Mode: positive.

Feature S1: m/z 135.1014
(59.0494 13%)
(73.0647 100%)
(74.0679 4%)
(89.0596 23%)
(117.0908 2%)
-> Fragments: 89.0596 C4H9O2+, 73.0647 C4H9O+, 59.0494 C3H7O+. Ion formula C6H15O3+; adduct and structure open. (p = 1.00). Retention 138 s.

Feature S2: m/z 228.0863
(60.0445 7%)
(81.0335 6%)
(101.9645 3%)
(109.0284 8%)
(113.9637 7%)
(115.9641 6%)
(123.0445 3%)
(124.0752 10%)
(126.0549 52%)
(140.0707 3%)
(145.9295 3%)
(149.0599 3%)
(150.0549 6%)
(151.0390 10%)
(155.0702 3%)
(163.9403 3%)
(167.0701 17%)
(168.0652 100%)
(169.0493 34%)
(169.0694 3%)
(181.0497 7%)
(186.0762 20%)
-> Fragments: 186.0762 C8H12NO4+, 169.0493 C8H9O4+, 168.0652 C8H10NO3+, 167.0701 C9H11O3+, 151.0390 C8H7O3+, 126.0549 C6H8NO2+. Ion formula C10H14NO5+; adduct and structure open. (p = 0.99). Retention 135 s.

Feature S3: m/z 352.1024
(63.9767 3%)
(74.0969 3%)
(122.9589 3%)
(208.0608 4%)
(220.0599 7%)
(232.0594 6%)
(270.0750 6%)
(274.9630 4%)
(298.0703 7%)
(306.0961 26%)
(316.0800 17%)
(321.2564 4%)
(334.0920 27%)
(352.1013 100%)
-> Peaks explained: 334.0920 C16H16NO7+, 316.0800 C16H14NO6+, 306.0961 C15H16NO6+, 298.0703 C16H12NO5+, 270.0750 C15H12NO4+, 220.0599 C11H10NO4+. Ion C16H18NO8+, likely [M+H]+ of C16H17NO8; structure open. (p = 0.71). Retention 135 s.

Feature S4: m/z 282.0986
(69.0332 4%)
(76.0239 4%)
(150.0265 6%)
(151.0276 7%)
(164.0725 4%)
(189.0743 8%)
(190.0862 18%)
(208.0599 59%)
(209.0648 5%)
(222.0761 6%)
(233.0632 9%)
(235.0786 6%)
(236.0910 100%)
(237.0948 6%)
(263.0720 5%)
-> Assigned ions: 236.0910 C12H14NO4+, 222.0761 C11H12NO4+, 208.0599 C10H10NO4+, 190.0862 C11H12NO2+. Ion C13H16NO6+, likely [M+H]+ of C13H15NO6; structure open. (p = 0.96). Retention 139 s.

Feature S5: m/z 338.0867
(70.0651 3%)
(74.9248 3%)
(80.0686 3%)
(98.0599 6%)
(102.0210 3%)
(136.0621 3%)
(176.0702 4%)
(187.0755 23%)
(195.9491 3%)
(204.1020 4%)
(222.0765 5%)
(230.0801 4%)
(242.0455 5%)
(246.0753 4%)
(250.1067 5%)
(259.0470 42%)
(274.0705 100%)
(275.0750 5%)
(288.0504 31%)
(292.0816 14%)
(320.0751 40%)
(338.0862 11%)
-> Assigned ions: 320.0751 C15H14NO7+, 292.0816 C14H14NO6+, 288.0504 C14H10NO6+, 274.0705 C14H12NO5+, 187.0755 C12H11O2+, 98.0599 C5H8NO+. Ion C15H16NO8+, likely [M+H]+ of C15H15NO8; structure open. (p = 0.94). Retention 131 s.

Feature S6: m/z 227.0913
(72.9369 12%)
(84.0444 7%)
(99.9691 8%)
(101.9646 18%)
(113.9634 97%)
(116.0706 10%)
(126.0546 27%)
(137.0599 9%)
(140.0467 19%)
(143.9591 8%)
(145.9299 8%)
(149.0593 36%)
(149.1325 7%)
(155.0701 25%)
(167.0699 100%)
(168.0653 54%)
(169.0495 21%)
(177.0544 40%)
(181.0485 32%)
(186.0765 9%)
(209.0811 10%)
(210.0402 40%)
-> Fragment formulas: 181.0485 C9H9O4+, 177.0544 C10H9O3+, 167.0699 C9H11O3+, 149.0593 C9H9O2+. Ion formula C11H15O5+; adduct and structure open. (p = 0.97). Retention 141 s.
Candidates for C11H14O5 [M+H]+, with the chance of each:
Genipin, COC(=O)C1=COC(O)C2C(CO)=CCC12: 10%
COC(=O)C1=COC(O)C2C1CC1OC12C: 4%
not listed: 86%

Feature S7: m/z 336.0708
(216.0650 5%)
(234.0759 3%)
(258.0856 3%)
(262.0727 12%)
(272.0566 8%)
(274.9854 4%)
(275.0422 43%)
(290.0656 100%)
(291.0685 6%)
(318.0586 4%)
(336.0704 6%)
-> Fragments: 290.0656 C14H12NO6+, 216.0650 C12H10NO3+. Ion C15H14NO8+, likely [M+H]+ of C15H13NO8; structure open. (p = 0.96). Retention 142 s.

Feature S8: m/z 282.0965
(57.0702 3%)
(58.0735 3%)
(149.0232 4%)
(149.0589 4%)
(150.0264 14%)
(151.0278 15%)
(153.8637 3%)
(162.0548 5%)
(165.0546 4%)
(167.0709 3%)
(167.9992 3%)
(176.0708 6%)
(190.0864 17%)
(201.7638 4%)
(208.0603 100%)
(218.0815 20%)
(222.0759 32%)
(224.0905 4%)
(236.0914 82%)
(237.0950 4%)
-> Peaks explained: 236.0914 C12H14NO4+, 208.0603 C10H10NO4+. Ion C13H16NO6+, likely [M+H]+ of C13H15NO6; structure open. Likely class: Carboxylic acids and derivatives. (p = 0.99). Retention 126 s.

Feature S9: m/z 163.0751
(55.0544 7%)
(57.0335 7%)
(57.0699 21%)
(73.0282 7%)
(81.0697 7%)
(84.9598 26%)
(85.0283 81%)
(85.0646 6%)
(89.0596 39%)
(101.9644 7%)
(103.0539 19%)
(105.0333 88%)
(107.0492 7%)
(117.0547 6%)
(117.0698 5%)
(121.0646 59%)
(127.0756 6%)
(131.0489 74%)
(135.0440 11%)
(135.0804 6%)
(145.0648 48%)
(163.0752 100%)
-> Main product ions: 105.0333 C7H5O+, 85.0283 C4H5O2+. Ion formula C10H11O2+; adduct and structure open. (p = 1.00). Retention 137 s.

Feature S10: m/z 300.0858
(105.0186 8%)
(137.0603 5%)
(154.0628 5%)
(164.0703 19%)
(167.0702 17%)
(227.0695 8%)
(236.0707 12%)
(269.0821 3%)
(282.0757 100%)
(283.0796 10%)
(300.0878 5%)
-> Fragments: 282.0757 C16H12NO4+, 164.0703 C9H10NO2+. Ion C16H14NO5+, likely [M+H]+ of C16H13NO5; structure open. (p = 0.73). Retention 134 s.

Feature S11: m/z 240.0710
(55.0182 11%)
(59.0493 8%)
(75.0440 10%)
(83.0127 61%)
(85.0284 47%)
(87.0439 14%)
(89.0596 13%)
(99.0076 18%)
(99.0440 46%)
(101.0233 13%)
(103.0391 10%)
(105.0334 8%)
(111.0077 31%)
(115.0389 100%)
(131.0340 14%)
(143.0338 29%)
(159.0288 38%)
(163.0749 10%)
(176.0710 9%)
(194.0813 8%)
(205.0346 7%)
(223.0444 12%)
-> Fragment formulas: 159.0288 C6H7O5+, 115.0389 C5H7O3+, 111.0077 C5H3O3+, 99.0440 C5H7O2+, 85.0284 C4H5O2+, 83.0127 C4H3O2+. Ion C7H14NO8+, likely [M+NH4]+ of C7H10O8; structure open. (p = 0.99). Retention 127 s.

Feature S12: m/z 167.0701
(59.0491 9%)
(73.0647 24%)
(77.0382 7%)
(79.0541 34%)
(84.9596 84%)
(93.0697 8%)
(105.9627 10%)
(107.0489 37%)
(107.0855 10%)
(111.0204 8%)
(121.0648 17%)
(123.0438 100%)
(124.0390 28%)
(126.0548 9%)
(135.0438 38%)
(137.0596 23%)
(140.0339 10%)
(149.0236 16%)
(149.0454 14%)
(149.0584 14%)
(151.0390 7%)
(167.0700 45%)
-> Fragment formulas: 135.0438 C8H7O2+, 123.0438 C7H7O2+, 107.0489 C7H7O+. Ion formula C9H11O3+; adduct and structure open. May be an in-source fragment. (p = 1.00). Retention 129 s.

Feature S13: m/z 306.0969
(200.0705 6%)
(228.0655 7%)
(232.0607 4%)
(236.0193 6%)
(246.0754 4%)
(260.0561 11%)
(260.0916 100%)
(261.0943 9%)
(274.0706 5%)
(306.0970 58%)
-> Fragment formulas: 274.0706 C14H12NO5+, 260.0916 C14H14NO4+, 260.0561 C13H10NO5+, 236.0193 C10H6NO6+, 228.0655 C13H10NO3+, 200.0705 C12H10NO2+. Ion formula C15H16NO6+; adduct and structure open. (p = 0.97). Retention 133 s.

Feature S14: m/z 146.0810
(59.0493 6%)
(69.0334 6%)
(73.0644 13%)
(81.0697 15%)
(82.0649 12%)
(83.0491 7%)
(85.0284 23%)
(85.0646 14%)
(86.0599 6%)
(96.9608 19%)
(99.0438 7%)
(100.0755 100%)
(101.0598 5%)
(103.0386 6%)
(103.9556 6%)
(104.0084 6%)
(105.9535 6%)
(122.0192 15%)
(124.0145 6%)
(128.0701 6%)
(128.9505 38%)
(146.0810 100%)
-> Fragments: 100.0755 C5H10NO+, 85.0646 C5H9O+, 85.0284 C4H5O2+. Ion C6H12NO3+, likely [M+H]+ of C6H11NO3; structure open. (p = 0.91). Retention 141 s.

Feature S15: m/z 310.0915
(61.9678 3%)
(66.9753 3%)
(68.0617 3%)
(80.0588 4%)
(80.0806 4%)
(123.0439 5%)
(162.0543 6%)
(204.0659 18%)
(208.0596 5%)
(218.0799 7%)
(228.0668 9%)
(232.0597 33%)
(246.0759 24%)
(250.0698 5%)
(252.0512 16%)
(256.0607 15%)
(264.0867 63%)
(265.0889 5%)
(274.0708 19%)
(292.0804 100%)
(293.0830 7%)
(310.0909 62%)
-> Peaks explained: 292.0804 C14H14NO6+, 274.0708 C14H12NO5+, 264.0867 C13H14NO5+, 246.0759 C13H12NO4+, 232.0597 C12H10NO4+, 204.0659 C11H10NO3+. Ion C14H16NO7+, likely [M+H]+ of C14H15NO7; structure open. (p = 0.94). Retention 130 s.
Candidates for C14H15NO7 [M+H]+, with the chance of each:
OC1=NC2C(O)C(O)C(O)C(O)C2c2cc3c(cc21)OCO3: 11%
OC1=NC2C(CC(O)C(O)C2O)c2cc3c(c(O)c21)OCO3: 7%
not listed: 82%

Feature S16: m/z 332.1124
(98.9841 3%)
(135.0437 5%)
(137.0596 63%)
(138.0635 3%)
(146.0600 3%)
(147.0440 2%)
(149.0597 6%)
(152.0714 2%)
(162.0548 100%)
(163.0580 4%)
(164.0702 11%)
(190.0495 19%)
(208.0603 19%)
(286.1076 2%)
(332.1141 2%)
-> Main product ions: 208.0603 C10H10NO4+, 190.0495 C10H8NO3+, 164.0702 C9H10NO2+, 162.0548 C9H8NO2+, 149.0597 C9H9O2+, 137.0596 C8H9O2+. Ion C17H18NO6+, likely [M+H]+ of C17H17NO6; structure open. (p = 0.99). Retention 135 s.

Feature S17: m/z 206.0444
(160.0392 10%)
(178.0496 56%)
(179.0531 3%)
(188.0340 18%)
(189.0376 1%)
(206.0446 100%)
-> Main product ions: 188.0340 C10H6NO3+, 178.0496 C9H8NO3+, 160.0392 C9H6NO2+. Ion formula C10H8NO4+; adduct and structure open. Likely class: Quinolines and derivatives. (p = 1.00). Retention 126 s.

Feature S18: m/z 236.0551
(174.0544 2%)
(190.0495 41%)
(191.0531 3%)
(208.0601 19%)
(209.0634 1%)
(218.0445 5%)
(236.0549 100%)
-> Peaks explained: 218.0445 C11H8NO4+, 208.0601 C10H10NO4+, 190.0495 C10H8NO3+. Ion C11H10NO5+, likely [M+H]+ of C11H9NO5; structure open. (p = 0.97). Retention 138 s.

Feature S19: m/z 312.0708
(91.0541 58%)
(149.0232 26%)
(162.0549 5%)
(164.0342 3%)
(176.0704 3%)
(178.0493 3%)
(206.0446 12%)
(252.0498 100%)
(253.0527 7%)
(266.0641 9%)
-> Peaks explained: 252.0498 C11H10NO6+, 206.0446 C10H8NO4+, 162.0549 C9H8NO2+, 149.0232 C8H5O3+, 91.0541 C7H7+. Ion C13H14NO8+, likely [M+H]+ of C13H13NO8; structure open. Likely class: Carboxylic acids and derivatives. (p = 0.91). Retention 136 s.

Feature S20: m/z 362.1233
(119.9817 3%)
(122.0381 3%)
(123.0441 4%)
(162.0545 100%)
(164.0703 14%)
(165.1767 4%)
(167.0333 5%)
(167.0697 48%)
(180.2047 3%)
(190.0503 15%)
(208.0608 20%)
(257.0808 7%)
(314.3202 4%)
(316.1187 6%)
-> Main product ions: 208.0608 C10H10NO4+, 167.0697 C9H11O3+, 162.0545 C9H8NO2+. Ion C18H20NO7+, likely [M+H]+ of C18H19NO7; structure open. Likely class: Tetrahydroisoquinolines. (p = 0.92). Retention 137 s.
Candidates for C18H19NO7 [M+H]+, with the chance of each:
COc1cc(C2NC(C(=O)O)Cc3cc(O)c(O)cc32)cc(OC)c1O (in silico): 16%
not listed: 84%

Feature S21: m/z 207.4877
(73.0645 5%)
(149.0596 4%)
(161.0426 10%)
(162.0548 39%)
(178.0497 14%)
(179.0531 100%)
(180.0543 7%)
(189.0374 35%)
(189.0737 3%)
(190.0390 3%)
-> Unassigned. Retention 126 s.

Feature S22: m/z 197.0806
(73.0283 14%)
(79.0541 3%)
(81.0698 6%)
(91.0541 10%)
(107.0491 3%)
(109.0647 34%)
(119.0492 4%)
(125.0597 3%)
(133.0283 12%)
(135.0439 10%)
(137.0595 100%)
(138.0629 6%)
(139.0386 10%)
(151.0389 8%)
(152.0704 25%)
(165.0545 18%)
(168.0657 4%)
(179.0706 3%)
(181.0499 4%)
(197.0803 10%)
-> Fragments: 165.0545 C9H9O3+, 137.0595 C8H9O2+, 133.0283 C8H5O2+, 109.0647 C7H9O+, 91.0541 C7H7+, 73.0283 C3H5O2+. Ion formula C10H13O4+; adduct and structure open. (p = 1.00). Retention 133 s.

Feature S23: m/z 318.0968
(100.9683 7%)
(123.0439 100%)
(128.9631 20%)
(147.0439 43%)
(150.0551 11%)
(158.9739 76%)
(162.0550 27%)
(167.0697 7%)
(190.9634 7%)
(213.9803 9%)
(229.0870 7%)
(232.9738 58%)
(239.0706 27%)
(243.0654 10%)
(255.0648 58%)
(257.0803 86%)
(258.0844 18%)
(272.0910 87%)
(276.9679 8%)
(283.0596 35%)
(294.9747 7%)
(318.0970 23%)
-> Fragment formulas: 272.0910 C15H14NO4+, 123.0439 C7H7O2+. Ion C16H16NO6+, likely [M+H]+ of C16H15NO6; structure open. (p = 0.94). Retention 138 s.
Candidates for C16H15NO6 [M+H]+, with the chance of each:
O=C(O)C1Cc2cc(O)c(O)cc2C(c2ccc(O)c(O)c2)N1: 26%
not listed: 74%

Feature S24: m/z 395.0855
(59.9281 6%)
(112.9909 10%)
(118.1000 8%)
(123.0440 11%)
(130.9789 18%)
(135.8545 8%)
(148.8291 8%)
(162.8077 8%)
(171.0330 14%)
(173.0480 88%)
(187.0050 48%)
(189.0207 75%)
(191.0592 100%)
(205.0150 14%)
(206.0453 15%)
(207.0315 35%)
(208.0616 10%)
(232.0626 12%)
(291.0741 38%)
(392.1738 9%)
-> No confident match or formula. Retention 127 s.

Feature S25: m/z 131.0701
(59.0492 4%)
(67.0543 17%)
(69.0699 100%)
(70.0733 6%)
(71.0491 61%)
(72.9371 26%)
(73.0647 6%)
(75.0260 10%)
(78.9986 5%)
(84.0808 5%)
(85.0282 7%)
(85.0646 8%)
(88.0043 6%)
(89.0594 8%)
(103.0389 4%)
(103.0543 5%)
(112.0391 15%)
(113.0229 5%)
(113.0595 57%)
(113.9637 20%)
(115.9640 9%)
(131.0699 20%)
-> Fragments: 71.0491 C4H7O+, 69.0699 C5H9+. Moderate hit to Mevalolactone, CC1(O)CCOC(=O)C1; C6H10O3 as [M+H]+. The formula is firmer than the structure. Retention 127 s.

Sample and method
Listed for the study as a whole: Aspergillaceae sp., Meruliaceae sp.
MS platform: Q Exactive Plus
Study design: Thirty wood species were naturally inoculated, wetted and held at high humidity to study microbial growth. Ethanol swab extracts of the microbial growth (SE) and methanol/water extracts of unwetted wood shavings (WS) were analysed by LC-MS/MS to relate wood chemistry to microbial growth.
This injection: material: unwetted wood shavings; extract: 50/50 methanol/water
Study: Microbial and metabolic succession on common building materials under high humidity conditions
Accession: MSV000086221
